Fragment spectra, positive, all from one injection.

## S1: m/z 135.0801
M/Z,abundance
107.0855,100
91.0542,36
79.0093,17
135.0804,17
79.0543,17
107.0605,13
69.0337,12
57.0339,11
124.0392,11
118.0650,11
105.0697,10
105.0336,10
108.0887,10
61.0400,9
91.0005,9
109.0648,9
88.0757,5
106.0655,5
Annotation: Ion formula C9H11O+; adduct and structure open. May be an in-source fragment. Estimated probability 1.00. RT 5.5 min.
Assigned peaks: 57.0339: C3H5O+ loss of C6H6; 69.0337: C4H5O+ loss of C5H6; 79.0543: C6H7+ loss of C3H4O; 91.0542: C7H7+ loss of C2H4O; 105.0336: C7H5O+ loss of C2H6; 105.0697: C8H9+ loss of CH2O; 107.0855: C8H11+ loss of CO; 109.0648: C7H9O+ loss of C2H2; 135.0804: C9H11O+ (precursor)

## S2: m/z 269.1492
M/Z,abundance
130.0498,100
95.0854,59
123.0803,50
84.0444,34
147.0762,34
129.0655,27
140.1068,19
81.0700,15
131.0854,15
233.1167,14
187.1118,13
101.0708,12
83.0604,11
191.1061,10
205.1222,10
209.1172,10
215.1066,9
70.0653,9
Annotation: C13H21N2O4+; most likely C13H20N2O4 as [M+H]+. No structure assigned. Class: Carboxylic acids and derivatives. Estimated probability 0.93. RT 2.7 min.
Assigned peaks: 70.0653: C4H8N+; 81.0700: C6H9+; 83.0604: C4H7N2+; 84.0444: C4H6NO+; 95.0854: C7H11+; 101.0708: C4H9N2O+; 123.0803: C8H11O+; 129.0655: C5H9N2O2+; 130.0498: C5H8NO3+; 131.0854: C10H11+; 140.1068: C8H14NO+; 147.0762: C5H11N2O3+; 191.1061: C12H15O2+ loss of CH6N2O2; 209.1172: C12H17O3+ loss of CH4N2O

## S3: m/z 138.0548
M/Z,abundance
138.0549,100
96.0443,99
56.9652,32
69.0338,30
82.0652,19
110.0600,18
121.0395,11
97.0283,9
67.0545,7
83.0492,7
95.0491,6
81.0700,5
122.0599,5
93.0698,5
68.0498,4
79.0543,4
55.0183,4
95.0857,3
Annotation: Ion formula C7H8NO2+; adduct and structure open. Estimated probability 0.97. RT 4.4 min.
Assigned peaks: 67.0545: C5H7+ loss of C2HNO2; 69.0338: C4H5O+ loss of C3H3NO; 82.0652: C5H8N+ loss of C2O2; 83.0492: C5H7O+ loss of C2HNO; 95.0491: C6H7O+ loss of HNCO; 96.0443: C5H6NO+ loss of C2H2O; 97.0283: C5H5O2+ loss of C2H3N; 110.0600: C6H8NO+ loss of CO; 138.0549: C7H8NO2+ (precursor)

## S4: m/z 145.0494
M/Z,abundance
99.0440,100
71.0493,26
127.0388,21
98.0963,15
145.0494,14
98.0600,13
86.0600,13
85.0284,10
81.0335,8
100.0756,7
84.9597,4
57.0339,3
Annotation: Ion formula C6H9O4+; adduct and structure open. Estimated probability 1.00. RT 3.2 min.
Assigned peaks: 71.0493: C4H7O+ loss of C2H2O3; 81.0335: C5H5O+ loss of CH2O2 + H2O; 85.0284: C4H5O2+ loss of C2H4O2; 99.0440: C5H7O2+ loss of CH2O2; 127.0388: C6H7O3+ loss of H2O; 145.0494: C6H9O4+ (precursor)

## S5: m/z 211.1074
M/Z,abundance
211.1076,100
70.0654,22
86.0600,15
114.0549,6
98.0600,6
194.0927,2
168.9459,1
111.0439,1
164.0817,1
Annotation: Ion formula C10H15N2O3+; adduct and structure open. Class: Carboxylic acids and derivatives. Estimated probability 1.00. RT 5.0 min.
Assigned peaks: 70.0654: C4H8N+; 86.0600: C4H8NO+; 98.0600: C5H8NO+; 111.0439: C6H7O2+; 114.0549: C5H8NO2+ loss of C5H7NO; 211.1076: C10H15N2O3+ (precursor)

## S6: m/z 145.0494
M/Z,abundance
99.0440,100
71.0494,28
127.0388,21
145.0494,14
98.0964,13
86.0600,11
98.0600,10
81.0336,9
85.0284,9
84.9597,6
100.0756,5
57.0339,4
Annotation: Ion formula C6H9O4+; adduct and structure open. May be an in-source fragment. Estimated probability 1.00. RT 2.7 min.
Assigned peaks: 71.0494: C4H7O+ loss of C2H2O3; 81.0336: C5H5O+ loss of CH2O2 + H2O; 85.0284: C4H5O2+ loss of C2H4O2; 99.0440: C5H7O2+ loss of CH2O2; 127.0388: C6H7O3+ loss of H2O; 145.0494: C6H9O4+ (precursor)

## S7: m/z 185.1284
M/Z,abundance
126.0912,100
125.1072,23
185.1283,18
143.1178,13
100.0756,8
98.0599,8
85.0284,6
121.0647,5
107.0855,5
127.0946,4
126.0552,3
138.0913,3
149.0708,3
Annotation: Ion formula C9H17N2O2+; adduct and structure open. Estimated probability 1.00. RT 1.6 min.
Assigned peaks: 85.0284: C4H5O2+; 98.0599: C5H8NO+ loss of C4H9NO; 100.0756: C5H10NO+ loss of C4H7NO; 107.0855: C8H11+ loss of CH6N2O2; 121.0647: C8H9O+ loss of CH8N2O; 125.1072: C7H13N2+ loss of C2H4O2; 126.0912: C7H12NO+ loss of C2H5NO; 143.1178: C7H15N2O+ loss of C2H2O; 185.1283: C9H17N2O2+ (precursor)

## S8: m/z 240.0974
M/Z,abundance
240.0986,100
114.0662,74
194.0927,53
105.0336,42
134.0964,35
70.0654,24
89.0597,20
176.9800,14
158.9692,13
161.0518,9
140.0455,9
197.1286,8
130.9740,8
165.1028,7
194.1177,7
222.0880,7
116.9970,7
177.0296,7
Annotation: Best ion formula, uncertain: C10H14N3O4+. Estimated probability 0.52. RT 6.1 min.
Assigned peaks: 70.0654: C4H8N+; 89.0597: C4H9O2+; 105.0336: C7H5O+; 114.0662: C4H8N3O+; 134.0964: C9H12N+; 140.0455: C5H6N3O2+; 165.1028: C9H13N2O+ loss of CHNO3; 177.0296: C8H5N2O3+ loss of C2H9NO; 194.0927: C9H12N3O2+ loss of CH2O2; 222.0880: C10H12N3O3+ loss of H2O; 240.0986: C10H14N3O4+ (precursor)

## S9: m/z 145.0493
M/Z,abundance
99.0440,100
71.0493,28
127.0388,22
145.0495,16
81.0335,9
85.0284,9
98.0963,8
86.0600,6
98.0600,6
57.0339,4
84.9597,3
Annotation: Ion formula C6H9O4+; adduct and structure open. Estimated probability 1.00. RT 1.7 min.
Assigned peaks: 71.0493: C4H7O+ loss of C2H2O3; 81.0335: C5H5O+ loss of CH2O2 + H2O; 85.0284: C4H5O2+ loss of C2H4O2; 99.0440: C5H7O2+ loss of CH2O2; 127.0388: C6H7O3+ loss of H2O; 145.0495: C6H9O4+ (precursor)

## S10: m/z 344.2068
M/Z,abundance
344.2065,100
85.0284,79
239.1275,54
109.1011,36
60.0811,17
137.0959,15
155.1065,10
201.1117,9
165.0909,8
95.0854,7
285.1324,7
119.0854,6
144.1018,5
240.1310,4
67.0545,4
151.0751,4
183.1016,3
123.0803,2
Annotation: Fragments are those of a acylcarnitine. Mass fits CAR 10:2;O2, C17H29NO6, as [M+H]+. RT 2.5 min.
Assigned peaks: 60.0811: C3H10N+; 67.0545: C5H7+; 85.0284: C4H5O2+; 95.0854: C7H11+; 109.1011: C8H13+; 119.0854: C9H11+; 137.0959: C9H13O+; 144.1018: C7H14NO2+; 151.0751: C9H11O2+; 155.1065: C9H15O2+; 165.0909: C10H13O2+; 183.1016: C10H15O3+; 201.1117: C10H17O4+; 239.1275: C13H19O4+; 285.1324: C14H21O6+ loss of C3H9N; 344.2065: C17H30NO6+ (precursor)

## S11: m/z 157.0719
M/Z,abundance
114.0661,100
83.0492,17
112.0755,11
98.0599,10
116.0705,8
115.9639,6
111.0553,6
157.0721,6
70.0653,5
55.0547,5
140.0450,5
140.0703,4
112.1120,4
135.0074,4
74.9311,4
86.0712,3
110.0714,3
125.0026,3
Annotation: C5H9N4O2+; most likely C5H8N4O2 as [M+H]+. No structure assigned. Estimated probability 0.96. RT 5.2 min.
Assigned peaks: 70.0653: C4H8N+ loss of CHN3O2; 114.0661: C4H8N3O+ loss of HNCO; 140.0450: C5H6N3O2+ loss of NH3; 157.0721: C5H9N4O2+ (precursor)

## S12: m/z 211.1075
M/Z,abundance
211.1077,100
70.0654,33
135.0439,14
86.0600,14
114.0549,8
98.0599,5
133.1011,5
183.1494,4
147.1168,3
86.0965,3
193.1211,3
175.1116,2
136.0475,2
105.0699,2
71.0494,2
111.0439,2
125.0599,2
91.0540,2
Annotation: C10H15N2O3+; most likely C10H14N2O3 as [M+H]+. No structure assigned. Class: Carboxylic acids and derivatives. Estimated probability 0.96. RT 2.4 min.
Ranked candidates for C10H14N2O3 [M+H]+: 35% Cyclic-Pro-hyp, O=C1C2CC(O)CN2C(=O)C2CCCN12; 65% none of these
Assigned peaks: 70.0654: C4H8N+; 71.0494: C4H7O+; 86.0600: C4H8NO+; 86.0965: C5H12N+; 91.0540: C7H7+; 98.0599: C5H8NO+; 105.0699: C8H9+; 111.0439: C6H7O2+; 114.0549: C5H8NO2+ loss of C5H7NO; 125.0599: C7H9O2+ loss of C3H6N2O; 135.0439: C8H7O2+ loss of C2H8N2O; 211.1077: C10H15N2O3+ (precursor)

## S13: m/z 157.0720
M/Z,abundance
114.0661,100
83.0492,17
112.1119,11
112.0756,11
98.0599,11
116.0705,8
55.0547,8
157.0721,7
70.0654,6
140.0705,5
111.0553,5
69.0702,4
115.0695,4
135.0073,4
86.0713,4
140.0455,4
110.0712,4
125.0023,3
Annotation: C5H9N4O2+; most likely C5H8N4O2 as [M+H]+. No structure assigned. Estimated probability 0.96. RT 3.4 min.
Assigned peaks: 70.0654: C4H8N+ loss of CHN3O2; 86.0713: C3H8N3+ loss of C2HNO2; 114.0661: C4H8N3O+ loss of HNCO; 157.0721: C5H9N4O2+ (precursor)

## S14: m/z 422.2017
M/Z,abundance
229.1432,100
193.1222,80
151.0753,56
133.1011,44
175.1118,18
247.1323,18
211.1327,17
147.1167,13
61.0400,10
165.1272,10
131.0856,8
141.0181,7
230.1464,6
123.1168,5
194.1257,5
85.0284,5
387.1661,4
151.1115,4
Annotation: C18H32NO10+; most likely C18H28O10 as [M+NH4]+. No structure assigned. Estimated probability 0.97. RT 3.6 min.
Assigned peaks: 85.0284: C4H5O2+; 123.1168: C9H15+; 131.0856: C10H11+; 133.1011: C10H13+; 141.0181: C6H5O4+; 147.1167: C11H15+; 151.0753: C9H11O2+; 151.1115: C10H15O+; 165.1272: C11H17O+; 175.1118: C12H15O+; 193.1222: C12H17O2+; 211.1327: C12H19O3+; 229.1432: C12H21O4+; 247.1323: C15H19O3+; 387.1661: C18H27O9+ loss of H2O + NH3

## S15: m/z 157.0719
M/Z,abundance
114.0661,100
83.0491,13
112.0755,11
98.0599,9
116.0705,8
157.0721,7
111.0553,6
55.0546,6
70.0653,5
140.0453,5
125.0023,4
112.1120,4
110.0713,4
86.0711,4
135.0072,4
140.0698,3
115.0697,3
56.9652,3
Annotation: C5H9N4O2+; most likely C5H8N4O2 as [M+H]+. No structure assigned. Estimated probability 0.96. RT 4.7 min.
Assigned peaks: 70.0653: C4H8N+ loss of CHN3O2; 114.0661: C4H8N3O+ loss of HNCO; 140.0453: C5H6N3O2+ loss of NH3; 157.0721: C5H9N4O2+ (precursor)

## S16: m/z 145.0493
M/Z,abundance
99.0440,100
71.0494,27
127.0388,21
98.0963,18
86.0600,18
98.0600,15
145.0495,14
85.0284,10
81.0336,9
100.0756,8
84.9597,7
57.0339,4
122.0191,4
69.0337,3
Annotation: Ion formula C6H9O4+; adduct and structure open. May be an in-source fragment. Estimated probability 1.00. RT 3.7 min.
Assigned peaks: 71.0494: C4H7O+ loss of C2H2O3; 81.0336: C5H5O+ loss of CH2O2 + H2O; 85.0284: C4H5O2+ loss of C2H4O2; 99.0440: C5H7O2+ loss of CH2O2; 127.0388: C6H7O3+ loss of H2O; 145.0495: C6H9O4+ (precursor)

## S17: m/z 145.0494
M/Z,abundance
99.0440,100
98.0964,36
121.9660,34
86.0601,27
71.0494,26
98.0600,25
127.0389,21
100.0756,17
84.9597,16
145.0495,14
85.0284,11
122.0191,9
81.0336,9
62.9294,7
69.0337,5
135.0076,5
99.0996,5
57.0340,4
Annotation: Ion formula C6H9O4+; adduct and structure open. Estimated probability 1.00. RT 5.5 min.
Assigned peaks: 69.0337: C4H5O+ loss of C2H4O3; 71.0494: C4H7O+ loss of C2H2O3; 81.0336: C5H5O+ loss of CH2O2 + H2O; 85.0284: C4H5O2+ loss of C2H4O2; 99.0440: C5H7O2+ loss of CH2O2; 127.0389: C6H7O3+ loss of H2O; 145.0495: C6H9O4+ (precursor)

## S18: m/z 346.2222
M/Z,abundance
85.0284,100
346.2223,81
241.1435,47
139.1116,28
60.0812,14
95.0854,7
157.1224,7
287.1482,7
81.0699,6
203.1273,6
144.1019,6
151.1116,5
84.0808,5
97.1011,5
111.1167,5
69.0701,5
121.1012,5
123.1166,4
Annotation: CAR 10:1;O2, C17H31NO6, [M+H]+; acylcarnitine by its class-specific fragments. RT 3.1 min.
Assigned peaks: 60.0812: C3H10N+; 69.0701: C5H9+; 81.0699: C6H9+; 84.0808: C5H10N+; 85.0284: C4H5O2+; 95.0854: C7H11+; 97.1011: C7H13+; 111.1167: C8H15+; 121.1012: C9H13+; 123.1166: C9H15+; 139.1116: C9H15O+; 144.1019: C7H14NO2+; 151.1116: C10H15O+; 157.1224: C9H17O2+; 203.1273: C10H19O4+; 241.1435: C13H21O4+; 287.1482: C14H23O6+ loss of C3H9N; 346.2223: C17H32NO6+ (precursor)

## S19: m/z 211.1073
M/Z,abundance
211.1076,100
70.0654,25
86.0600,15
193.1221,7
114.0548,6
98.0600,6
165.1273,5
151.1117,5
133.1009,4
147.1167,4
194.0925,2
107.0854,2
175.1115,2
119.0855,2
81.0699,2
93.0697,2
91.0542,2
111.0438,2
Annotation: C10H15N2O3+; most likely C10H14N2O3 as [M+H]+. No structure assigned. Class: Carboxylic acids and derivatives. Estimated probability 0.99. RT 3.5 min.
Ranked candidates for C10H14N2O3 [M+H]+: 43% Cyclic-Pro-hyp, O=C1C2CC(O)CN2C(=O)C2CCCN12; 57% none of these
Assigned peaks: 70.0654: C4H8N+; 81.0699: C6H9+; 86.0600: C4H8NO+; 91.0542: C7H7+; 93.0697: C7H9+; 98.0600: C5H8NO+; 107.0854: C8H11+; 111.0438: C6H7O2+; 114.0548: C5H8NO2+ loss of C5H7NO; 119.0855: C9H11+ loss of CH4N2O3; 211.1076: C10H15N2O3+ (precursor)

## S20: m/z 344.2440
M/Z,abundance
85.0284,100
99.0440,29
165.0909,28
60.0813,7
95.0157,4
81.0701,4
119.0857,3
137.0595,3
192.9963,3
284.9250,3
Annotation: CAR 11:1;O, C18H33NO5, [M+H]+; acylcarnitine by its class-specific fragments. RT 5.3 min.
Assigned peaks: 60.0813: C3H10N+; 81.0701: C6H9+; 85.0284: C4H5O2+; 99.0440: C5H7O2+; 165.0909: C10H13O2+

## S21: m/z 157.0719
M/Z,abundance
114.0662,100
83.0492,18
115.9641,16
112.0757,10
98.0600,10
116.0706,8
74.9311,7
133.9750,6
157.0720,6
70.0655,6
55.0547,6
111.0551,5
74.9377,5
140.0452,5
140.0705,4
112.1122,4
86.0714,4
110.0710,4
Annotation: C5H9N4O2+; most likely C5H8N4O2 as [M+H]+. No structure assigned. Estimated probability 0.95. RT 5.7 min.
Assigned peaks: 70.0655: C4H8N+ loss of CHN3O2; 114.0662: C4H8N3O+ loss of HNCO; 140.0452: C5H6N3O2+ loss of NH3; 157.0720: C5H9N4O2+ (precursor)

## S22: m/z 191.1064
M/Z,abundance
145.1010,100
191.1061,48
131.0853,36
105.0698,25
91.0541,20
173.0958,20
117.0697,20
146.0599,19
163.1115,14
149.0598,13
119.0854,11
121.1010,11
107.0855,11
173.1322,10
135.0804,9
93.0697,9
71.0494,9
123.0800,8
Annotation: Ion formula C12H15O2+; adduct and structure open. Estimated probability 1.00. RT 3.5 min.
Assigned peaks: 71.0494: C4H7O+; 91.0541: C7H7+; 93.0697: C7H9+ loss of C5H6O2; 105.0698: C8H9+ loss of C4H6O2; 107.0855: C8H11+ loss of C4H4O2; 117.0697: C9H9+ loss of C3H6O2; 119.0854: C9H11+ loss of C3H4O2; 121.1010: C9H13+ loss of C3H2O2; 123.0800: C8H11O+ loss of C4H4O; 131.0853: C10H11+ loss of C2H4O2; 135.0804: C9H11O+ loss of C3H4O; 145.1010: C11H13+ loss of CH2O2; 149.0598: C9H9O2+ loss of C3H6; 163.1115: C11H15O+ loss of CO; 173.0958: C12H13O+ loss of H2O; 191.1061: C12H15O2+ (precursor)

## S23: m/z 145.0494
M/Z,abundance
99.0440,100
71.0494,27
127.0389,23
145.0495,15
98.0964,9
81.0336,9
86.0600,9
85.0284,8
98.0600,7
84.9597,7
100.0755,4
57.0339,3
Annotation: Ion formula C6H9O4+; adduct and structure open. Estimated probability 1.00. RT 1.2 min.
Assigned peaks: 71.0494: C4H7O+ loss of C2H2O3; 81.0336: C5H5O+ loss of CH2O2 + H2O; 85.0284: C4H5O2+ loss of C2H4O2; 99.0440: C5H7O2+ loss of CH2O2; 127.0389: C6H7O3+ loss of H2O; 145.0495: C6H9O4+ (precursor)

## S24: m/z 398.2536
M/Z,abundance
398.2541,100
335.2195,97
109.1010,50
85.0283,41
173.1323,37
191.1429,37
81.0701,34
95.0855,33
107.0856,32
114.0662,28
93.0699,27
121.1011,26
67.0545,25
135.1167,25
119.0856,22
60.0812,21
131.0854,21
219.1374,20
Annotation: Level 3: CAR 14:3;O2 | C21H35NO6 | [M+H]+. RT 4.5 min.
Assigned peaks: 60.0812: C3H10N+; 67.0545: C5H7+; 81.0701: C6H9+; 85.0283: C4H5O2+; 93.0699: C7H9+; 95.0855: C7H11+; 107.0856: C8H11+; 109.1010: C8H13+; 119.0856: C9H11+; 121.1011: C9H13+; 131.0854: C10H11+; 135.1167: C10H15+; 173.1323: C13H17+; 191.1429: C13H19O+; 219.1374: C14H19O2+; 398.2541: C21H36NO6+ (precursor)

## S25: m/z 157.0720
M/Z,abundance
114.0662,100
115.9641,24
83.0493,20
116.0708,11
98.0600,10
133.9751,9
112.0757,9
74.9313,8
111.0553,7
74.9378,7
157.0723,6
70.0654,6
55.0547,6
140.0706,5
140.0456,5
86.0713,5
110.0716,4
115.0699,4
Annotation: C5H9N4O2+; most likely C5H8N4O2 as [M+H]+. No structure assigned. Estimated probability 0.93. RT 6.2 min.
Assigned peaks: 70.0654: C4H8N+ loss of CHN3O2; 86.0713: C3H8N3+ loss of C2HNO2; 114.0662: C4H8N3O+ loss of HNCO; 140.0456: C5H6N3O2+ loss of NH3; 157.0723: C5H9N4O2+ (precursor)

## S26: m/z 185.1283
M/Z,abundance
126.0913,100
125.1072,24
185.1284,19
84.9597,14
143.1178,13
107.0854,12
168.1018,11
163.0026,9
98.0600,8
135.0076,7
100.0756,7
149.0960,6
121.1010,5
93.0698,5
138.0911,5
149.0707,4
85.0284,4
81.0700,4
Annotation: Best ion formula, uncertain: C9H17N2O2+. Estimated probability 0.81. RT 2.1 min.
Assigned peaks: 85.0284: C4H5O2+; 93.0698: C7H9+ loss of C2H8N2O2; 98.0600: C5H8NO+ loss of C4H9NO; 100.0756: C5H10NO+ loss of C4H7NO; 107.0854: C8H11+ loss of CH6N2O2; 125.1072: C7H13N2+ loss of C2H4O2; 126.0913: C7H12NO+ loss of C2H5NO; 138.0911: C8H12NO+ loss of CH5NO; 143.1178: C7H15N2O+ loss of C2H2O; 168.1018: C9H14NO2+ loss of NH3; 185.1284: C9H17N2O2+ (precursor)

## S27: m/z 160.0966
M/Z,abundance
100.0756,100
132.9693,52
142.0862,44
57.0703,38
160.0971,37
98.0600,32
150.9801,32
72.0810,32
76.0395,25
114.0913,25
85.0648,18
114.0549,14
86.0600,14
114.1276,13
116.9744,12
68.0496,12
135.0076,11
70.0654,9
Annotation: C7H14NO3+; most likely C7H13NO3 as [M+H]+. No structure assigned. Estimated probability 0.99. RT 4.9 min.
Ranked candidates for C7H13NO3 [M+H]+: 7% Gly-C5:0, CCCCC(=O)NCC(=O)O; 4% Isovalerylglycine, CC(C)CC(=O)NCC(=O)O; 3% 2-methylbutyrylglycine, CCC(C)C(=O)NCC(=O)O; 86% none of these
Assigned peaks: 57.0703: C4H9+; 68.0496: C4H6N+ loss of C3H8O3; 70.0654: C4H8N+ loss of C3H6O3; 72.0810: C4H10N+ loss of C3H4O3; 76.0395: C2H6NO2+ loss of C5H8O; 85.0648: C5H9O+ loss of C2H5NO2; 86.0600: C4H8NO+ loss of C3H6O2; 98.0600: C5H8NO+ loss of C2H6O2; 100.0756: C5H10NO+ loss of C2H4O2; 114.0549: C5H8NO2+ loss of C2H6O; 114.0913: C6H12NO+ loss of CH2O2; 142.0862: C7H12NO2+ loss of H2O; 160.0971: C7H14NO3+ (precursor)

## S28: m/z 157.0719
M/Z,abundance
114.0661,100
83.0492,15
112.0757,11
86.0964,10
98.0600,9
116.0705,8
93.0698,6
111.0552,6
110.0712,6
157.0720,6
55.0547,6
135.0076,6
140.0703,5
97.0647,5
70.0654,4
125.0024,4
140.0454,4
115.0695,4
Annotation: Ion formula C5H9N4O2+; adduct and structure open. Estimated probability 1.00. RT 2.1 min.
Assigned peaks: 70.0654: C4H8N+ loss of CHN3O2; 114.0661: C4H8N3O+ loss of HNCO; 157.0720: C5H9N4O2+ (precursor)

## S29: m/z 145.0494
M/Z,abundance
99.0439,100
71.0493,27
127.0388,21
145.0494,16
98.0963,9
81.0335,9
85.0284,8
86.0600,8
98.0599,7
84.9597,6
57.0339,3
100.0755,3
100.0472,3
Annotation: Ion formula C6H9O4+; adduct and structure open. Estimated probability 1.00. RT 2.2 min.
Assigned peaks: 71.0493: C4H7O+ loss of C2H2O3; 81.0335: C5H5O+ loss of CH2O2 + H2O; 85.0284: C4H5O2+ loss of C2H4O2; 99.0439: C5H7O2+ loss of CH2O2; 127.0388: C6H7O3+ loss of H2O; 145.0494: C6H9O4+ (precursor)

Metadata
Organism or sample type: Homo sapiens
Mass spectrometer: Q Exactive
Method: C18 RP-UHPLC, positive mode, Q Exactive
Material: urine
Clinical group: type 1 diabetes, overweight
Dataset: IIN - Seed Urine Data
Accession: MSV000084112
